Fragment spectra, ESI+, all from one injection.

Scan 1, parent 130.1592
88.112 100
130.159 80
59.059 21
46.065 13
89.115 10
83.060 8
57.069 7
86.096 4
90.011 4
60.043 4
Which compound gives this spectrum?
The ion is C8H20N+. Likely class: Organonitrogen compounds. (p = 0.99). RT 1639 s.
Assigned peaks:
- 46.065 C2H8N+ loss of C6H12
- 57.069 C4H9+ loss of C4H11N
- 86.096 C5H12N+ loss of C3H8
- 88.112 C5H14N+ loss of C3H6
- 130.159 precursor

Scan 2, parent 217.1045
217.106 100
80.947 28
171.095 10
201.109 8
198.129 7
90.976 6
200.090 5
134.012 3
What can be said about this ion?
Unknown. RT 1642 s.

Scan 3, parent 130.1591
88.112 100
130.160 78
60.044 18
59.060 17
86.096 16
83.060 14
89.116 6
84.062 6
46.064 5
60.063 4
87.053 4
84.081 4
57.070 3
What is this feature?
The ion is C8H20N+. Likely class: Organonitrogen compounds. (p = 0.99). RT 1640 s.
Assigned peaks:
- 86.096 C5H12N+ loss of C3H8
- 88.112 C5H14N+ loss of C3H6
- 130.160 precursor

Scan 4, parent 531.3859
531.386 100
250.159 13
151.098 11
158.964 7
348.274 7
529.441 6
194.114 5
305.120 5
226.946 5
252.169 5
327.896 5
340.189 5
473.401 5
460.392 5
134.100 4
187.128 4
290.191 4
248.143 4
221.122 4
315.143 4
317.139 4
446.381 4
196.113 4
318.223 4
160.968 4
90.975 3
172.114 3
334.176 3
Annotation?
Unknown. RT 1638 s.

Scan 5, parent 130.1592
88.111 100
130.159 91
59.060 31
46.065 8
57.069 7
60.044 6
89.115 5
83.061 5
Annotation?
The ion is C8H20N+. Likely class: Organonitrogen compounds. (p = 0.99). RT 1639 s.
Assigned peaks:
- 46.065 C2H8N+ loss of C6H12
- 57.069 C4H9+ loss of C4H11N
- 88.111 C5H14N+ loss of C3H6
- 130.159 precursor

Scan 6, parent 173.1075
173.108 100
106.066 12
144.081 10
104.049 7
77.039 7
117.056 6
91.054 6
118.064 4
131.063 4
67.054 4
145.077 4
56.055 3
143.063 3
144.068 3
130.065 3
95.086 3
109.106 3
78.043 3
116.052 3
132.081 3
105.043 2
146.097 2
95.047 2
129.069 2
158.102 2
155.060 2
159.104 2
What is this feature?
The ion is C11H13N2+. (p = 0.99). RT 1625 s.
Assigned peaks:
- 67.054 C5H7+ loss of C6H6N2
- 77.039 C6H5+ loss of C5H8N2
- 91.054 C7H7+ loss of C4H6N2
- 95.086 C7H11+ loss of C4H2N2
- 104.049 C7H6N+ loss of C4H7N
- 106.066 C7H8N+ loss of C4H5N
- 130.065 C9H8N+ loss of C2H5N
- 132.081 C9H10N+ loss of C2H3N
- 144.068 C9H8N2+•
- 144.081 C10H10N+ loss of CH3N
- 145.077 C9H9N2+ loss of C2H4
- 146.097 C10H12N+ loss of HCN
- 173.108 precursor

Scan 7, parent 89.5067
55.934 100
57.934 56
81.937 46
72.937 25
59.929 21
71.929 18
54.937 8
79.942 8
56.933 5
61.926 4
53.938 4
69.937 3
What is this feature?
Unknown. RT 1648 s.

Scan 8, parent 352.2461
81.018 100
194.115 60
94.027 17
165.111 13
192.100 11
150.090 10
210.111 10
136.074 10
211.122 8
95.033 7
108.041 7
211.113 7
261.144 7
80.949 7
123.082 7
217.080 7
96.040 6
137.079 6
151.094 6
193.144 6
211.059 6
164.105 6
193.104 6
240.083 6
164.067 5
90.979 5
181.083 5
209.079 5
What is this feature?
Unknown. RT 1633 s.

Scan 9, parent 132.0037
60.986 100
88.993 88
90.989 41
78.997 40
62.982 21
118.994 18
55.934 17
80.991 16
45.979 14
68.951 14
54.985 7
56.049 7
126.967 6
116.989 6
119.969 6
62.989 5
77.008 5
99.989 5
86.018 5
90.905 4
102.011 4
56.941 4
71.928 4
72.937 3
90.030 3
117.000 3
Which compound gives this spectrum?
Unknown. RT 1665 s.

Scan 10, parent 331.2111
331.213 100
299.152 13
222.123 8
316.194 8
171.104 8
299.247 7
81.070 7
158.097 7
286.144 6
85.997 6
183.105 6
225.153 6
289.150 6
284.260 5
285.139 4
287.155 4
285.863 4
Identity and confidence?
No annotation. RT 1628 s.

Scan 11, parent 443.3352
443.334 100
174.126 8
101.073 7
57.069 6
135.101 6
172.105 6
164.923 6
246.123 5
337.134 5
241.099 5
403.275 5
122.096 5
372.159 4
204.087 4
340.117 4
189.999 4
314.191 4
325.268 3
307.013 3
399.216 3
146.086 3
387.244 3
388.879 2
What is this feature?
No annotation. RT 1634 s.

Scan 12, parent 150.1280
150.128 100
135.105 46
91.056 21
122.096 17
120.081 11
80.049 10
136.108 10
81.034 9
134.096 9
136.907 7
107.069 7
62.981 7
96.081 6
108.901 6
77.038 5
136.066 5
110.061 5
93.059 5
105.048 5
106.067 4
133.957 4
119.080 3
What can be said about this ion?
The ion is C10H16N+. (p = 0.97). RT 1627 s.
Assigned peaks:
- 77.038 C6H5+ loss of C4H11N
- 80.049 C5H6N+ loss of C5H10
- 96.081 C6H10N+ loss of C4H6
- 120.081 C8H10N+ loss of C2H6
- 122.096 C8H12N+ loss of C2H4
- 134.096 C9H12N+ loss of CH4
- 135.105 C9H13N+•
- 150.128 precursor

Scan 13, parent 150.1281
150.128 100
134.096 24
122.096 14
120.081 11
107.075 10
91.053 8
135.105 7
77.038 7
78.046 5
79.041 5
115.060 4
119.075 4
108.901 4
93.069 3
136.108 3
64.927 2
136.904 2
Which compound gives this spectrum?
The ion is C10H16N+. (p = 0.99). RT 1640 s.
Assigned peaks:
- 77.038 C6H5+ loss of C4H11N
- 78.046 C6H6+•
- 79.041 C5H5N+•
- 91.053 C7H7+ loss of C3H9N
- 120.081 C8H10N+ loss of C2H6
- 122.096 C8H12N+ loss of C2H4
- 134.096 C9H12N+ loss of CH4
- 135.105 C9H13N+•
- 150.128 precursor

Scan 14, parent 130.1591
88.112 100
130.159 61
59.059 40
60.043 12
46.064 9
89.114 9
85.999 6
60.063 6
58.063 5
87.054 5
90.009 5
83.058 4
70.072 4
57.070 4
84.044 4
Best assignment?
The ion is C8H20N+. Likely class: Organonitrogen compounds. (p = 0.99). RT 1637 s.
Assigned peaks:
- 57.070 C4H9+ loss of C4H11N
- 88.112 C5H14N+ loss of C3H6
- 130.159 precursor

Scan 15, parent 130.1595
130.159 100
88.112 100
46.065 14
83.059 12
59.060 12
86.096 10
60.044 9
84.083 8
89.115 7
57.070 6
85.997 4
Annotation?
The ion is C8H20N+. Likely class: Organonitrogen compounds. (p = 0.99). RT 1625 s.
Assigned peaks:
- 46.065 C2H8N+ loss of C6H12
- 57.070 C4H9+ loss of C4H11N
- 86.096 C5H12N+ loss of C3H8
- 88.112 C5H14N+ loss of C3H6
- 130.159 precursor

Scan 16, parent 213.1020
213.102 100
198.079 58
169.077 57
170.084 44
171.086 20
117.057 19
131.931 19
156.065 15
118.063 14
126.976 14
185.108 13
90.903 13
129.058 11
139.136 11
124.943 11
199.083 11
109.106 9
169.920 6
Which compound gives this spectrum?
Likely formula C13H12N2O ([M+H]+, ion C13H13N2O+). (p = 0.93). RT 1653 s.
Assigned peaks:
- 117.057 C8H7N+•
- 129.058 C9H7N+•
- 169.077 C11H9N2+ loss of C2H4O
- 170.084 C11H10N2+•
- 185.108 C12H13N2+ loss of CO
- 198.079 C12H10N2O+•
- 213.102 precursor
Chance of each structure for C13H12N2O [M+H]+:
- Harmine, COc1ccc2c(c1)[nH]c1c(C)nccc12 34%
- 6-Methoxyharman, COc1ccc2[nH]c3c(C)nccc3c2c1 10%
- other 56%

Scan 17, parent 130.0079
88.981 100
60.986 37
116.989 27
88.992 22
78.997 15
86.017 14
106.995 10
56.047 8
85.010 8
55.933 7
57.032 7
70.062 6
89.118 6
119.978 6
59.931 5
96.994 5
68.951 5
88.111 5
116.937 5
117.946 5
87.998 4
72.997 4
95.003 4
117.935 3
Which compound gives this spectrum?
No confident match or formula. RT 1666 s.

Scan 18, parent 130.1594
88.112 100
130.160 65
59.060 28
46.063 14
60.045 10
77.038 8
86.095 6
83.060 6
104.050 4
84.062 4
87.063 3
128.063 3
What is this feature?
The ion is C8H20N+. Likely class: Organonitrogen compounds. (p = 0.99). RT 1625 s.
Assigned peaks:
- 88.112 C5H14N+ loss of C3H6
- 130.160 precursor

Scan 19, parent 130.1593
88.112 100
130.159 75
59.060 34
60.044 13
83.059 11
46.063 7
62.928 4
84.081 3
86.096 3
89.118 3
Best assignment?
The ion is C8H20N+. Likely class: Organonitrogen compounds. (p = 0.99). RT 1626 s.
Assigned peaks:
- 88.112 C5H14N+ loss of C3H6
- 130.159 precursor

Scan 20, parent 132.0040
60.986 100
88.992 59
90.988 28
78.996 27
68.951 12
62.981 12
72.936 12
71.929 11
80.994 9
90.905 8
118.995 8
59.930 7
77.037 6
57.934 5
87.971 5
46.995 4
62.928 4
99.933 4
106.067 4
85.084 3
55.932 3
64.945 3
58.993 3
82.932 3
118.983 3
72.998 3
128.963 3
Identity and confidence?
Unknown. RT 1662 s.

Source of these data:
Source: Pseudomonas aeruginosa
Acquired on: timsTOF Pro
Preparation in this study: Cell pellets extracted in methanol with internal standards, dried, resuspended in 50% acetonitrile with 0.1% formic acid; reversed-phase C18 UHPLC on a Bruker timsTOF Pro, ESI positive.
Time: grown to OD600 about 2
Extract: methanol
Method: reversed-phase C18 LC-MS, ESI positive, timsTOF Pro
Strain: isolate F2165
Medium: LB medium
Material: bacterial cell pellet
Title: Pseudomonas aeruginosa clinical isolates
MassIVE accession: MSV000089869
